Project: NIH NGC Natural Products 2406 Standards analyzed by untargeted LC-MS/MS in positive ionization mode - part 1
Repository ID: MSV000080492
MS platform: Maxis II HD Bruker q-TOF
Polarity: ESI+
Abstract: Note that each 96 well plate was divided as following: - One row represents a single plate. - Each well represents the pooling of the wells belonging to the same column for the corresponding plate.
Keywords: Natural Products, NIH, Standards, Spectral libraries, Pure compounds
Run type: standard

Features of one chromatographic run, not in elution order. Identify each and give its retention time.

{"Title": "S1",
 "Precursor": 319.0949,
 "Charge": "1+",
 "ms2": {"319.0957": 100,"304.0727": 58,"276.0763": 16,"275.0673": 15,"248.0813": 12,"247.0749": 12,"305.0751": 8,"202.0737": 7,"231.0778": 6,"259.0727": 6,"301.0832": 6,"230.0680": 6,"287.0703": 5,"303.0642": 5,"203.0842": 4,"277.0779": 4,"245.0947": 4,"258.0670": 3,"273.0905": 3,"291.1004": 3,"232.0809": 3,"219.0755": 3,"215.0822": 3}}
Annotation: Likely formula C20H14O4 ([M+H]+, ion C20H15O4+). Retention 3.8 min.
Annotated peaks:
203.0842 C16H11+ loss of C4H4O4
231.0778 C17H11O+ loss of C3H4O3
245.0947 C18H13O+ loss of C2H2O3
247.0749 C17H11O2+ loss of C3H4O2
259.0727 C18H11O2+ loss of C2H4O2
273.0905 C19H13O2+ loss of CH2O2
275.0673 C18H11O3+ loss of C2H4O
287.0703 C19H11O3+ loss of CH4O
291.1004 C19H15O3+ loss of CO
301.0832 C20H13O3+ loss of H2O
303.0642 C19H11O4+ loss of CH4
319.0957 C20H15O4+ (precursor)

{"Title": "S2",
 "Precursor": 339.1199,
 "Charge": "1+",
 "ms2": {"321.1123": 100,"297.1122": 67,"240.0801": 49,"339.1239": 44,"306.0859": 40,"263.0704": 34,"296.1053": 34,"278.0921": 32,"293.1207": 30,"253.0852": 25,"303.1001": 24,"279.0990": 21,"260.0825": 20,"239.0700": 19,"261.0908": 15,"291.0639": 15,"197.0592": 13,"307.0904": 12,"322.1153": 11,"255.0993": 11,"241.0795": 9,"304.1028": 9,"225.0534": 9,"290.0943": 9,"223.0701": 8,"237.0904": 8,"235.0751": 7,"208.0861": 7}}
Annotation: Likely formula C20H18O5 ([M+H]+, ion C20H19O5+). Retention 3.0 min.
Annotated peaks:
197.0592 C13H9O2+ loss of C7H10O3
225.0534 C14H9O3+ loss of C6H10O2
235.0751 C16H11O2+ loss of C4H8O3
237.0904 C16H13O2+ loss of C4H6O3
239.0700 C15H11O3+ loss of C5H8O2
253.0852 C16H13O3+ loss of C4H6O2
255.0993 C16H15O3+ loss of C4H4O2
261.0908 C18H13O2+ loss of C2H6O3
263.0704 C17H11O3+ loss of C3H8O2
279.0990 C18H15O3+ loss of C2H4O2
291.0639 C18H11O4+ loss of C2H8O
293.1207 C19H17O3+ loss of CH2O2
297.1122 C18H17O4+ loss of C2H2O
303.1001 C20H15O3+ loss of 2 H2O
321.1123 C20H17O4+ loss of H2O
339.1239 C20H19O5+ (precursor)

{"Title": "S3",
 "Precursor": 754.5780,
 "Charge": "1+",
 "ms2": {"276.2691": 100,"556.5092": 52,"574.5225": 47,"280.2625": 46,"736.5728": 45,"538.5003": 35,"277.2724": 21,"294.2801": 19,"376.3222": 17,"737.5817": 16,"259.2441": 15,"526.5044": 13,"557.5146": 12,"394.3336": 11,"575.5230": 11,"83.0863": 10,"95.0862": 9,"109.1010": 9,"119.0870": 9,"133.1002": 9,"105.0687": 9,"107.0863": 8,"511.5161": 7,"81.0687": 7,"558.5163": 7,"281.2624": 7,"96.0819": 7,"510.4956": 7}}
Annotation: Likely formula C43H79NO9 ([M+H]+, ion C43H80NO9+). Retention 5.7 min.
Annotated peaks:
81.0687 C6H9+
83.0863 C6H11+
95.0862 C7H11+
96.0819 C6H10N+
105.0687 C8H9+
107.0863 C8H11+
109.1010 C8H13+
119.0870 C9H11+
133.1002 C10H13+
259.2441 C19H31+
276.2691 C19H34N+
280.2625 C18H34NO+
294.2801 C19H36NO+
376.3222 C24H42NO2+
394.3336 C24H44NO3+
526.5044 C36H64NO+
556.5092 C37H66NO2+ loss of C6H14O7
574.5225 C37H68NO3+ loss of C6H12O6
736.5728 C43H78NO8+ loss of H2O

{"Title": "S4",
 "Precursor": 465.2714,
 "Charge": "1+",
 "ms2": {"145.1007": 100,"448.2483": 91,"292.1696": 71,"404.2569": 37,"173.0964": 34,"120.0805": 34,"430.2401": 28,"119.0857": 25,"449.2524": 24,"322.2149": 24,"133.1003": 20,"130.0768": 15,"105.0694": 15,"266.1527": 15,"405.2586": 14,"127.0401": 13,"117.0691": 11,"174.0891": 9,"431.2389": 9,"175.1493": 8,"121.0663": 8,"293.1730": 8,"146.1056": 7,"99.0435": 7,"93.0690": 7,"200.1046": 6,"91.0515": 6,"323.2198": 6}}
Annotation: Ion formula C28H37N2O4+; adduct and structure open. Retention 4.0 min.
Annotated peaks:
91.0515 C2H7N2O2+
93.0690 C7H9+
99.0435 C5H7O2+
105.0694 C8H9+
117.0691 C9H9+
119.0857 C9H11+
120.0805 C8H10N+
121.0663 C8H9O+
127.0401 C6H7O3+
133.1003 C10H13+
145.1007 C11H13+
173.0964 C12H13O+
175.1493 C13H19+
266.1527 C18H20NO+ loss of C10H17NO3
292.1696 C20H22NO+ loss of C8H15NO3
322.2149 C22H28NO+ loss of C6H9NO3
404.2569 C27H34NO2+ loss of CH3NO2
430.2401 C28H32NO3+ loss of H2O + NH3
448.2483 C28H34NO4+ loss of NH3
Ranked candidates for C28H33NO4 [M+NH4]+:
arthriniumnin A, CC1=CCC(=O)OC23C(=O)NC(Cc4ccccc4)C2C(C)C(C)=CC3C=CCC(C)C1=O (0.22)
none of these (0.78)

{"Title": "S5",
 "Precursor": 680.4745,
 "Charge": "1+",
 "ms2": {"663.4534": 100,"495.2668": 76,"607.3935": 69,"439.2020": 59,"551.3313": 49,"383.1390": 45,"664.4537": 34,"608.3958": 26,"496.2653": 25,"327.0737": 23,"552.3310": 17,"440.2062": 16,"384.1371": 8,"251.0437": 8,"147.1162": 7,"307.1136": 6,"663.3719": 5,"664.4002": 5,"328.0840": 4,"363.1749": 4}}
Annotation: Ion formula C42H67NO4P+; adduct and structure open. Retention 6.9 min.
Annotated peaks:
147.1162 C11H15+
307.1136 C23H15O+
383.1390 C22H24O4P+
384.1371 C21H23NO4P+
439.2020 C26H32O4P+
495.2668 C30H40O4P+ loss of C12H27N
496.2653 C29H39NO4P+ loss of C13H28
551.3313 C34H48O4P+ loss of C8H19N
607.3935 C38H56O4P+ loss of C4H11N
663.4534 C42H64O4P+ loss of NH3
664.4537 C41H63NO4P+ loss of CH4

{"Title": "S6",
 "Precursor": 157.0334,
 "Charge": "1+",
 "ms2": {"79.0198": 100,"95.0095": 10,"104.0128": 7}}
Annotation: Ion formula C4H13O2S2+; adduct and structure open. Retention 7.8 min.
Annotated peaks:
79.0198 C2H7OS+ loss of C2H6OS

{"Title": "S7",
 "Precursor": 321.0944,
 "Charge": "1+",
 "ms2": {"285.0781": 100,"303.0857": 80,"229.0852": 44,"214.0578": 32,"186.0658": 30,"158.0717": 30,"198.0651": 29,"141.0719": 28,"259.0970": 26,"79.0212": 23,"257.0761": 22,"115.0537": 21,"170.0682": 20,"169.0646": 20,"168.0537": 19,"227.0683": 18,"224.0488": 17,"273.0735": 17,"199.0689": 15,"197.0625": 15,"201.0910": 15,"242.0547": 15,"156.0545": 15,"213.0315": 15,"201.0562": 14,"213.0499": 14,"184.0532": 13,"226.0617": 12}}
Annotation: Likely formula C16H16O7 ([M+H]+, ion C16H17O7+). Retention 2.7 min.
Annotated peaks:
115.0537 C9H7+
169.0646 C12H9O+ loss of C4H8O6
201.0562 C12H9O3+ loss of C4H8O4
201.0910 C13H13O2+ loss of C3H4O5
227.0683 C14H11O3+ loss of C2H6O4
229.0852 C14H13O3+ loss of C2H4O4
259.0970 C15H15O4+ loss of CH2O3
273.0735 C15H13O5+ loss of CH4O2
285.0781 C16H13O5+ loss of 2 H2O
303.0857 C16H15O6+ loss of H2O
Ranked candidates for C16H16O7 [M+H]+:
barceloneic acid A, COc1cc(O)c(Oc2cc(C)cc(O)c2C(=O)O)c(CO)c1 (0.34)
none of these (0.66)
